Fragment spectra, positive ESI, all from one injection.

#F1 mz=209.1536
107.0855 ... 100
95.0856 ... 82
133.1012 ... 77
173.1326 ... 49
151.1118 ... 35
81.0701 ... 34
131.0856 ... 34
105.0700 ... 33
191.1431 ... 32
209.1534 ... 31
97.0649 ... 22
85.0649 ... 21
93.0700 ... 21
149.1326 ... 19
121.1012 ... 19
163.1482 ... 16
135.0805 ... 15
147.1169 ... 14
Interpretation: Ion formula C13H21O2+; adduct and structure open. tR 9.0 min.
Fragment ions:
81.0701 C6H9+
85.0649 C5H9O+
93.0700 C7H9+
95.0856 C7H11+
97.0649 C6H9O+
105.0700 C8H9+
107.0855 C8H11+
121.1012 C9H13+ loss of C4H8O2
131.0856 C10H11+ loss of C3H10O2
133.1012 C10H13+ loss of C3H8O2
135.0805 C9H11O+ loss of C4H10O
147.1169 C11H15+ loss of C2H6O2
149.1326 C11H17+ loss of C2H4O2
151.1118 C10H15O+ loss of C3H6O
163.1482 C12H19+ loss of CH2O2
173.1326 C13H17+ loss of 2 H2O
191.1431 C13H19O+ loss of H2O
209.1534 C13H21O2+ (precursor)

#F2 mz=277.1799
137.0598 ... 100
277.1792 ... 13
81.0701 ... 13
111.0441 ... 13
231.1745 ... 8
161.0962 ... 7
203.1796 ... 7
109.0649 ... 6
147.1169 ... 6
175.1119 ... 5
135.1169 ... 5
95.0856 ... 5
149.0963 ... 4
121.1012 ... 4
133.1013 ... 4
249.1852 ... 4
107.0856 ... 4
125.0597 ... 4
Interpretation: Ion formula C17H25O3+; adduct and structure open. tR 9.0 min.
Fragment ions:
81.0701 C6H9+
95.0856 C7H11+
109.0649 C7H9O+
111.0441 C6H7O2+
121.1012 C9H13+
133.1013 C10H13+
135.1169 C10H15+
137.0598 C8H9O2+
147.1169 C11H15+
149.0963 C10H13O+
161.0962 C11H13O+
175.1119 C12H15O+
203.1796 C15H23+ loss of C2H2O3
231.1745 C16H23O+ loss of CH2O2
249.1852 C16H25O2+ loss of CO
277.1792 C17H25O3+ (precursor)

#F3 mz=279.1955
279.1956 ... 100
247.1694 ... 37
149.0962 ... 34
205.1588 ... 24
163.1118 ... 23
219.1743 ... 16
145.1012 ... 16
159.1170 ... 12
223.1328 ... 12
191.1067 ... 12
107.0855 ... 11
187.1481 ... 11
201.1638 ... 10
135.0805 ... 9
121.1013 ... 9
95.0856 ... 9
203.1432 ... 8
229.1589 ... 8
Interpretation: Ion formula C17H27O3+; adduct and structure open. tR 8.6 min.
Fragment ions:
95.0856 C7H11+
107.0855 C8H11+
121.1013 C9H13+
135.0805 C9H11O+
145.1012 C11H13+
149.0962 C10H13O+
159.1170 C12H15+
163.1118 C11H15O+
187.1481 C14H19+ loss of C3H8O3
191.1067 C12H15O2+ loss of C5H12O
201.1638 C15H21+ loss of C2H6O3
203.1432 C14H19O+ loss of C3H8O2
205.1588 C14H21O+ loss of C3H6O2
219.1743 C15H23O+ loss of C2H4O2
223.1328 C13H19O3+ loss of C4H8
229.1589 C16H21O+ loss of CH6O2
247.1694 C16H23O2+ loss of CH4O
279.1956 C17H27O3+ (precursor)

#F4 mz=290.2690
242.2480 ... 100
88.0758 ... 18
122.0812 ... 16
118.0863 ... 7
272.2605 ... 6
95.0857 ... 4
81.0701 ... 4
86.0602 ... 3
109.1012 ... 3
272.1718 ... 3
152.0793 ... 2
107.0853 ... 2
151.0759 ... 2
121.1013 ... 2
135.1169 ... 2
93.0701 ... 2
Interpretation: Ion formula C16H36NO3+; adduct and structure open. Class: Organonitrogen compounds. tR 8.7 min.
Fragment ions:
88.0758 C4H10NO+
118.0863 C5H12NO2+
122.0812 C4H12NO3+
242.2480 C15H32NO+ loss of CH4O2

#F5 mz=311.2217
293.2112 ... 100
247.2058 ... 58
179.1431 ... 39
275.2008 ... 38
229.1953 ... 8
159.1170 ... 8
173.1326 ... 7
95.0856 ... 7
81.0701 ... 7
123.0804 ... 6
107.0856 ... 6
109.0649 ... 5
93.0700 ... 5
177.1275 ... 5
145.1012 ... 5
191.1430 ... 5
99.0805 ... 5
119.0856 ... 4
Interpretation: Ion formula C18H31O4+; adduct and structure open. tR 8.8 min.
Fragment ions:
81.0701 C6H9+
93.0700 C7H9+
95.0856 C7H11+
99.0805 C6H11O+
107.0856 C8H11+
109.0649 C7H9O+
119.0856 C9H11+
123.0804 C8H11O+
145.1012 C11H13+
159.1170 C12H15+
177.1275 C12H17O+
179.1431 C12H19O+
191.1430 C13H19O+
229.1953 C17H25+ loss of CH6O4
247.2058 C17H27O+ loss of CH2O2 + H2O
275.2008 C18H27O2+ loss of 2 H2O
293.2112 C18H29O3+ loss of H2O

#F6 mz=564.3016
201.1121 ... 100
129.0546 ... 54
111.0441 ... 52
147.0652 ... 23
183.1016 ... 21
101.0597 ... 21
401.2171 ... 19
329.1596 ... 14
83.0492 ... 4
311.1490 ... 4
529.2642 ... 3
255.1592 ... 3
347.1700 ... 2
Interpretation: Likely formula C26H42O12 ([M+NH4]+, ion C26H46NO12+). Class: Carboxylic acids and derivatives. tR 8.9 min.
Ranked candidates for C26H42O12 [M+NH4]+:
O=C(O)CCCCC(=O)OCCCCOC(=O)CCCCC(=O)OCCCCOC(=O)CCCCC(=O)O (in silico) (18%)
something else (82%)
Fragment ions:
83.0492 C5H7O+
101.0597 C5H9O2+
111.0441 C6H7O2+
129.0546 C6H9O3+
147.0652 C6H11O4+
183.1016 C10H15O3+
201.1121 C10H17O4+
329.1596 C16H25O7+
401.2171 C20H33O8+

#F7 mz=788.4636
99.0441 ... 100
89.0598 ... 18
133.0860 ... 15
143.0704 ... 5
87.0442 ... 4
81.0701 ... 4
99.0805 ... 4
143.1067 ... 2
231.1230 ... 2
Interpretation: Likely formula C36H66O17 ([M+NH4]+, ion C36H70NO17+). tR 8.6 min.
Fragment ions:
87.0442 C4H7O2+
89.0598 C4H9O2+
99.0441 C5H7O2+
133.0860 C6H13O3+
143.0704 C7H11O3+

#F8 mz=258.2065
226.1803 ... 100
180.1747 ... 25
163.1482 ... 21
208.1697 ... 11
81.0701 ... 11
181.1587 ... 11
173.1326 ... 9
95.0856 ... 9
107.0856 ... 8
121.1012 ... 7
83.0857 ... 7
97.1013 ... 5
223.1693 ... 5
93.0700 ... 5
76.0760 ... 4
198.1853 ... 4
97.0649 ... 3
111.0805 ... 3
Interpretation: Ion formula C14H28NO3+; adduct and structure open. Class: Fatty Acyls. tR 9.2 min.
Fragment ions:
76.0760 C3H10NO+
81.0701 C6H9+
83.0857 C6H11+
93.0700 C7H9+
95.0856 C7H11+
97.1013 C7H13+
107.0856 C8H11+
121.1012 C9H13+
163.1482 C12H19+ loss of C2H9NO3
173.1326 C13H17+ loss of CH11NO3
180.1747 C12H22N+ loss of C2H6O3
181.1587 C12H21O+ loss of C2H7NO2
208.1697 C13H22NO+ loss of CH6O2
223.1693 C14H23O2+ loss of H2O + NH3
226.1803 C13H24NO2+ loss of CH4O

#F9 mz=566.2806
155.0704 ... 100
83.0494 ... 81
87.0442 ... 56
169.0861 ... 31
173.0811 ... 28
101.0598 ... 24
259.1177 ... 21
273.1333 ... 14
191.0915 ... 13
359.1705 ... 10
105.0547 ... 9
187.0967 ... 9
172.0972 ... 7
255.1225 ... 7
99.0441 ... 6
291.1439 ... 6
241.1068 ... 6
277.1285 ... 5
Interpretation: Likely formula C25H40O13 ([M+NH4]+, ion C25H44NO13+). Class: Carboxylic acids and derivatives. tR 8.7 min.
Fragment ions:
83.0494 C5H7O+
87.0442 C4H7O2+
99.0441 C5H7O2+
101.0598 C5H9O2+
105.0547 C4H9O3+
155.0704 C8H11O3+
169.0861 C9H13O3+
172.0972 C8H14NO3+
173.0811 C8H13O4+
187.0967 C9H15O4+
191.0915 C8H15O5+
241.1068 C12H17O5+
255.1225 C13H19O5+
259.1177 C12H19O6+
273.1333 C13H21O6+
277.1285 C12H21O7+
291.1439 C13H23O7+
359.1705 C17H27O8+

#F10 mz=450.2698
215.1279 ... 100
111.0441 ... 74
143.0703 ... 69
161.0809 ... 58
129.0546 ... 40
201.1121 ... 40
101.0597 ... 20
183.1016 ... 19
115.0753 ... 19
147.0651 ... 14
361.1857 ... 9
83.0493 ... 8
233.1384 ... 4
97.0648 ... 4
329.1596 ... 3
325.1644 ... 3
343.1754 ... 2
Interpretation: Likely formula C21H36O9 ([M+NH4]+, ion C21H40NO9+). tR 8.9 min.
Fragment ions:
83.0493 C5H7O+
97.0648 C6H9O+
101.0597 C5H9O2+
111.0441 C6H7O2+
115.0753 C6H11O2+
129.0546 C6H9O3+
143.0703 C7H11O3+
147.0651 C6H11O4+
161.0809 C7H13O4+
183.1016 C10H15O3+
201.1121 C10H17O4+
215.1279 C11H19O4+
233.1384 C11H21O5+
361.1857 C17H29O8+ loss of C4H11NO

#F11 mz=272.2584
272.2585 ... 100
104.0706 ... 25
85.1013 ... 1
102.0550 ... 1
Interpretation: Ion formula C16H34NO2+; adduct and structure open. tR 9.1 min.
Ranked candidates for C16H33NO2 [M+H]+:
2-(Dodecyldimethylammonio)acetate, CCCCCCCCCCCC[N+](C)(C)CC(=O)[O-] (44%)
something else (56%)
Fragment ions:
85.1013 C6H13+
104.0706 C4H10NO2+
272.2585 C16H34NO2+ (precursor)

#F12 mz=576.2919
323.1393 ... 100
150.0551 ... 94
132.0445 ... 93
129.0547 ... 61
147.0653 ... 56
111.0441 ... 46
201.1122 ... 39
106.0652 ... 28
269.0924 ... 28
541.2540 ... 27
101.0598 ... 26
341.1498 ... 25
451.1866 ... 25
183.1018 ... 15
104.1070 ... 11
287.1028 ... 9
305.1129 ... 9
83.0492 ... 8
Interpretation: Likely formula C29H38N2O9 ([M+NH4]+, ion C29H42N3O9+). tR 9.1 min.
Fragment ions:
83.0492 C5H7O+
101.0598 C5H9O2+
104.1070 C5H14NO+
106.0652 C7H8N+
111.0441 C6H7O2+
129.0547 C6H9O3+
132.0445 C8H6NO+
147.0653 C6H11O4+
150.0551 C8H8NO2+
183.1018 C10H15O3+
201.1122 C10H17O4+
269.0924 C15H13N2O3+
287.1028 C15H15N2O4+
305.1129 C15H17N2O5+
323.1393 C19H19N2O3+
341.1498 C19H21N2O4+
541.2540 C29H37N2O8+ loss of H2O + NH3

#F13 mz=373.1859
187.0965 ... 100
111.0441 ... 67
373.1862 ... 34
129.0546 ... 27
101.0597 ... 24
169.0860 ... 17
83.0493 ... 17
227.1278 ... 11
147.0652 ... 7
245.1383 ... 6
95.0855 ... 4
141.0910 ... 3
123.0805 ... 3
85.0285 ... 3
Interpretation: Ion formula C18H29O8+; adduct and structure open. tR 9.2 min.
Fragment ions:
83.0493 C5H7O+
95.0855 C7H11+
101.0597 C5H9O2+
111.0441 C6H7O2+
129.0546 C6H9O3+
147.0652 C6H11O4+
169.0860 C9H13O3+
187.0965 C9H15O4+
227.1278 C12H19O4+
245.1383 C12H21O5+
373.1862 C18H29O8+ (precursor)

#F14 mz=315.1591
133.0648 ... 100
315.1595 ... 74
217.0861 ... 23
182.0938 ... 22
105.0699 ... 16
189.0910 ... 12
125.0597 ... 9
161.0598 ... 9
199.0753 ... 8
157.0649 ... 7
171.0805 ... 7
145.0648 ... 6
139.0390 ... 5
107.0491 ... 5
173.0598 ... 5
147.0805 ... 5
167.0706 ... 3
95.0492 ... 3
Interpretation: Ion formula C19H23O4+; adduct and structure open. tR 9.0 min.
Fragment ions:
105.0699 C8H9+
107.0491 C7H7O+
125.0597 C7H9O2+
133.0648 C9H9O+
139.0390 C7H7O3+
145.0648 C10H9O+
147.0805 C10H11O+
157.0649 C11H9O+
161.0598 C10H9O2+
171.0805 C12H11O+
173.0598 C11H9O2+
182.0938 C10H14O3+•
189.0910 C12H13O2+
199.0753 C13H11O2+
217.0861 C13H13O3+ loss of C6H10O
315.1595 C19H23O4+ (precursor)

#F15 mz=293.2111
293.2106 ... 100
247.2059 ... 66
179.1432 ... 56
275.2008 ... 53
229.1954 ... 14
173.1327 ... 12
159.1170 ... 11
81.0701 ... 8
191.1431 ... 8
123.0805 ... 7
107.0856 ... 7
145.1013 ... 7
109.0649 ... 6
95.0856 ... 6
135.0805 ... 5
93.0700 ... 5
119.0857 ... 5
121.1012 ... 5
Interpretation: Ion formula C18H29O3+; adduct and structure open. tR 8.8 min.
Fragment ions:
81.0701 C6H9+
93.0700 C7H9+
95.0856 C7H11+
107.0856 C8H11+
109.0649 C7H9O+
119.0857 C9H11+
121.1012 C9H13+
123.0805 C8H11O+
135.0805 C9H11O+
145.1013 C11H13+
159.1170 C12H15+
173.1327 C13H17+
179.1432 C12H19O+
191.1431 C13H19O+
229.1954 C17H25+ loss of CH2O2 + H2O
247.2059 C17H27O+ loss of CH2O2
275.2008 C18H27O2+ loss of H2O
293.2106 C18H29O3+ (precursor)

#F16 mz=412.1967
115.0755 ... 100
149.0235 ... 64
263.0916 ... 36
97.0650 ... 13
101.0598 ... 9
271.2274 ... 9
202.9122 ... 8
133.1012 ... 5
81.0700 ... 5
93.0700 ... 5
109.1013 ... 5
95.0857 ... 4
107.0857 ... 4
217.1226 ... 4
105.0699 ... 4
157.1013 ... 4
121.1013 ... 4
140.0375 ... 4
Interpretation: Likely formula C20H26O8 ([M+NH4]+, ion C20H30NO8+). tR 9.2 min.
Fragment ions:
81.0700 C6H9+
93.0700 C7H9+
95.0857 C7H11+
97.0650 C6H9O+
101.0598 C5H9O2+
107.0857 C8H11+
109.1013 C8H13+
115.0755 C6H11O2+
133.1012 C10H13+
149.0235 C8H5O3+
217.1226 C14H17O2+
263.0916 C14H15O5+

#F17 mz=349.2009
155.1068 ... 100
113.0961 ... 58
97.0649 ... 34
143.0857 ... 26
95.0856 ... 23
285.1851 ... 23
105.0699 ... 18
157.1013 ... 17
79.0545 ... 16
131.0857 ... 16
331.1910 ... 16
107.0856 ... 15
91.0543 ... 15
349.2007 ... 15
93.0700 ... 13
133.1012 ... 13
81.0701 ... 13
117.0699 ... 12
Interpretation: Likely formula C20H28O5 ([M+H]+, ion C20H29O5+). tR 8.8 min.
Fragment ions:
79.0545 C6H7+
81.0701 C6H9+
91.0543 C7H7+
93.0700 C7H9+
95.0856 C7H11+
97.0649 C6H9O+
105.0699 C8H9+
107.0856 C8H11+
113.0961 C7H13O+
117.0699 C9H9+
131.0857 C10H11+
133.1012 C10H13+
143.0857 C11H11+
155.1068 C9H15O2+
157.1013 C12H13+
285.1851 C19H25O2+ loss of CH2O2 + H2O
331.1910 C20H27O4+ loss of H2O
349.2007 C20H29O5+ (precursor)

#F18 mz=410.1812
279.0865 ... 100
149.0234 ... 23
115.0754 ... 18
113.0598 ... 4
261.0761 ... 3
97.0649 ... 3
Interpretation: Best ion formula, uncertain: C20H28NO8+. tR 8.7 min.
Fragment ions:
115.0754 C6H11O2+
149.0234 C8H5O3+
279.0865 C14H15O6+

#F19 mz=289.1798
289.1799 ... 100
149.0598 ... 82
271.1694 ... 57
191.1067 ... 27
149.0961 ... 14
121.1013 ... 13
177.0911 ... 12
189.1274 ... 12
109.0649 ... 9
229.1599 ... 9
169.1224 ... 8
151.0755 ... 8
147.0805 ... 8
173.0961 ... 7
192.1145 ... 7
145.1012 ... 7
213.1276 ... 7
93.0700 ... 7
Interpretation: Ion formula C18H25O3+; adduct and structure open. tR 9.1 min.
Fragment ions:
93.0700 C7H9+
109.0649 C7H9O+
121.1013 C9H13+
145.1012 C11H13+
147.0805 C10H11O+
149.0598 C9H9O2+
149.0961 C10H13O+
151.0755 C9H11O2+
169.1224 C10H17O2+
173.0961 C12H13O+
177.0911 C11H13O2+
189.1274 C13H17O+
191.1067 C12H15O2+ loss of C6H10O
213.1276 C15H17O+ loss of C3H8O2
271.1694 C18H23O2+ loss of H2O
289.1799 C18H25O3+ (precursor)

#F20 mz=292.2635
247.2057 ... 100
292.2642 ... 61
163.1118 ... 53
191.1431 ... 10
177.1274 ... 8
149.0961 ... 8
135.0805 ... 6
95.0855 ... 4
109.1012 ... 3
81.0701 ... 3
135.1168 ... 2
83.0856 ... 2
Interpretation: Ion formula C19H34NO+; adduct and structure open. Class: Benzene and substituted derivatives. tR 9.1 min.
Fragment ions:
135.0805 C9H11O+
149.0961 C10H13O+
163.1118 C11H15O+
177.1274 C12H17O+
191.1431 C13H19O+
247.2057 C17H27O+ loss of C2H7N
292.2642 C19H34NO+ (precursor)

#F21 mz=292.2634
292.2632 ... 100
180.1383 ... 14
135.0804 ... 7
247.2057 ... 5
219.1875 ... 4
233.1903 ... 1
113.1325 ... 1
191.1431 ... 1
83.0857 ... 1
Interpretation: Likely formula C19H33NO ([M+H]+, ion C19H34NO+). Class: Benzene and substituted derivatives. tR 8.6 min.
Fragment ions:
113.1325 C8H17+
135.0804 C9H11O+
180.1383 C11H18NO+
191.1431 C13H19O+
233.1903 C16H25O+ loss of C3H9N
247.2057 C17H27O+ loss of C2H7N
292.2632 C19H34NO+ (precursor)

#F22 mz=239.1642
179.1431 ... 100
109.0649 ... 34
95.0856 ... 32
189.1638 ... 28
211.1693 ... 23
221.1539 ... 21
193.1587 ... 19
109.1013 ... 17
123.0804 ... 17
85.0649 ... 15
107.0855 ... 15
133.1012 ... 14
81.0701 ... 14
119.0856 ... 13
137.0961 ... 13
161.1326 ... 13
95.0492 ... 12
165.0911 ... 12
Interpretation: Likely formula C14H22O3 ([M+H]+, ion C14H23O3+). tR 8.8 min.
Fragment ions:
81.0701 C6H9+
85.0649 C5H9O+
95.0492 C6H7O+
95.0856 C7H11+
107.0855 C8H11+
109.0649 C7H9O+
109.1013 C8H13+
119.0856 C9H11+
123.0804 C8H11O+
133.1012 C10H13+
137.0961 C9H13O+
161.1326 C12H17+ loss of C2H6O3
165.0911 C10H13O2+ loss of C4H10O
179.1431 C12H19O+ loss of C2H4O2
193.1587 C13H21O+ loss of CH2O2
211.1693 C13H23O2+ loss of CO
221.1539 C14H21O2+ loss of H2O

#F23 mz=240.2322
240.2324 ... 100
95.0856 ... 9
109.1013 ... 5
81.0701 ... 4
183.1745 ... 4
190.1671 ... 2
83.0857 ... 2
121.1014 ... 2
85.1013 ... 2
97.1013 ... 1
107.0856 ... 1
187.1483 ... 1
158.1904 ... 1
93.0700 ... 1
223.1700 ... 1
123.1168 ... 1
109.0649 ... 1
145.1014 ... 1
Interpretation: Ion formula C15H30NO+; adduct and structure open. tR 8.6 min.
Fragment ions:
81.0701 C6H9+
83.0857 C6H11+
85.1013 C6H13+
93.0700 C7H9+
95.0856 C7H11+
97.1013 C7H13+
107.0856 C8H11+
109.0649 C7H9O+
109.1013 C8H13+
121.1014 C9H13+
123.1168 C9H15+
158.1904 C10H24N+ loss of C5H6O
183.1745 C12H23O+ loss of C3H7N
240.2324 C15H30NO+ (precursor)

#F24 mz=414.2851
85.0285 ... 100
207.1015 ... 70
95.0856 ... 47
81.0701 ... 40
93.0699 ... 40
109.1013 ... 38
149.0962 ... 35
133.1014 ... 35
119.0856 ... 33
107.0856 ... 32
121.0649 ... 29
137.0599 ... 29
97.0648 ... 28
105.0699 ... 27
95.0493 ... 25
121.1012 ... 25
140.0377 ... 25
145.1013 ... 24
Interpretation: Ion formula C22H40NO6+; adduct and structure open. Another ion of the same compound would help confirm this. tR 9.0 min.
Fragment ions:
81.0701 C6H9+
85.0285 C4H5O2+
93.0699 C7H9+
95.0493 C6H7O+
95.0856 C7H11+
97.0648 C6H9O+
105.0699 C8H9+
107.0856 C8H11+
109.1013 C8H13+
119.0856 C9H11+
121.0649 C8H9O+
121.1012 C9H13+
133.1014 C10H13+
137.0599 C8H9O2+
145.1013 C11H13+
149.0962 C10H13O+
207.1015 C12H15O3+

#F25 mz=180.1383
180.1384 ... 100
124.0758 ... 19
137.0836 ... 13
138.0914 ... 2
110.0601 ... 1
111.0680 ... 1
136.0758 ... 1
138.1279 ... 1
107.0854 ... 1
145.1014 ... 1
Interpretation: Ion formula C11H18NO+; adduct and structure open. tR 8.8 min.
Fragment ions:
110.0601 C6H8NO+ loss of C5H10
124.0758 C7H10NO+ loss of C4H8
137.0836 C8H11NO+•
138.0914 C8H12NO+ loss of C3H6
180.1384 C11H18NO+ (precursor)

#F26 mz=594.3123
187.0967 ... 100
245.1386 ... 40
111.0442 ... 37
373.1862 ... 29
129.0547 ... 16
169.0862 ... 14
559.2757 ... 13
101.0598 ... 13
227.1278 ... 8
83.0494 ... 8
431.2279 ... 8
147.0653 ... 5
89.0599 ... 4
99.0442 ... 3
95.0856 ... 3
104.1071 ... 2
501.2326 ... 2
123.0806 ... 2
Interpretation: Likely formula C27H44O13 ([M+NH4]+, ion C27H48NO13+). Class: Carboxylic acids and derivatives. tR 8.7 min.
Fragment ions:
83.0494 C5H7O+
101.0598 C5H9O2+
111.0442 C6H7O2+
129.0547 C6H9O3+
147.0653 C6H11O4+
169.0862 C9H13O3+
187.0967 C9H15O4+
227.1278 C12H19O4+
245.1386 C12H21O5+
373.1862 C18H29O8+
431.2279 C21H35O9+
559.2757 C27H43O12+ loss of H2O + NH3

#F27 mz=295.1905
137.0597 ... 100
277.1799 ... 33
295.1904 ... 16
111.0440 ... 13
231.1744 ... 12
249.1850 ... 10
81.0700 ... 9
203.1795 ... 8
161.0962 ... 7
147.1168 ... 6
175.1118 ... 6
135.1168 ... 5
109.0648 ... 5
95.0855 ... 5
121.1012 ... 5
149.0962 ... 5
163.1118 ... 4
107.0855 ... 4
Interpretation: Ion formula C17H27O4+; adduct and structure open. tR 9.0 min.
Fragment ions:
81.0700 C6H9+
95.0855 C7H11+
107.0855 C8H11+
109.0648 C7H9O+
111.0440 C6H7O2+
121.1012 C9H13+
135.1168 C10H15+
137.0597 C8H9O2+
147.1168 C11H15+
149.0962 C10H13O+
161.0962 C11H13O+
163.1118 C11H15O+
175.1118 C12H15O+
203.1795 C15H23+ loss of C2H4O4
231.1744 C16H23O+ loss of CH2O2 + H2O
249.1850 C16H25O2+ loss of CH2O2
277.1799 C17H25O3+ loss of H2O
295.1904 C17H27O4+ (precursor)

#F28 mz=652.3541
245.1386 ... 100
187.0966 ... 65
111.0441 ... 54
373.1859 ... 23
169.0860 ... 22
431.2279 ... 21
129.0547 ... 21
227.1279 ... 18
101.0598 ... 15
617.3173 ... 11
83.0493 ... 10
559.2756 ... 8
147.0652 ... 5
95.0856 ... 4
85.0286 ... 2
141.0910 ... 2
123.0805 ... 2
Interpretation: Likely formula C30H50O14 ([M+NH4]+, ion C30H54NO14+). Class: Carboxylic acids and derivatives. tR 9.1 min.
Fragment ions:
83.0493 C5H7O+
101.0598 C5H9O2+
111.0441 C6H7O2+
129.0547 C6H9O3+
147.0652 C6H11O4+
169.0860 C9H13O3+
187.0966 C9H15O4+
227.1279 C12H19O4+
245.1386 C12H21O5+
373.1859 C18H29O8+
431.2279 C21H35O9+
559.2756 C27H43O12+ loss of C3H11NO2
617.3173 C30H49O13+ loss of H2O + NH3

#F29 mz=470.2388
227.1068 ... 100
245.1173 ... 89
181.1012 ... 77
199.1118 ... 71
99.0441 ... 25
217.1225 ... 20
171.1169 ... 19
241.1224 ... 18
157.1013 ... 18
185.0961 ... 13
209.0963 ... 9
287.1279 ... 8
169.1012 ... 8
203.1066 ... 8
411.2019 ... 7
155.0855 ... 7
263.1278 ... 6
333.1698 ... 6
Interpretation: Ion formula C23H36NO9+; adduct and structure open. Class: Prenol lipids. tR 8.7 min.
Fragment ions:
99.0441 C5H7O2+
155.0855 C12H11+
157.1013 C12H13+
169.1012 C13H13+
171.1169 C13H15+
181.1012 C14H13+
185.0961 C13H13O+
199.1118 C14H15O+
203.1066 C13H15O2+
209.0963 C15H13O+
217.1225 C14H17O2+
227.1068 C15H15O2+
241.1224 C16H17O2+
245.1173 C15H17O3+
263.1278 C15H19O4+
333.1698 C19H25O5+
411.2019 C21H31O8+ loss of C2H5NO

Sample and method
Source given for the study: environmental samples
Instrument: Q Exactive
Study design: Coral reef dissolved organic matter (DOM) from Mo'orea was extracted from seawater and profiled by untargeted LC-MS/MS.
Material: seawater DOM (PPL extract)
Setting: coral reef, Mo'orea
Method: Q Exactive LC-MS/MS, PPL extract
Dataset: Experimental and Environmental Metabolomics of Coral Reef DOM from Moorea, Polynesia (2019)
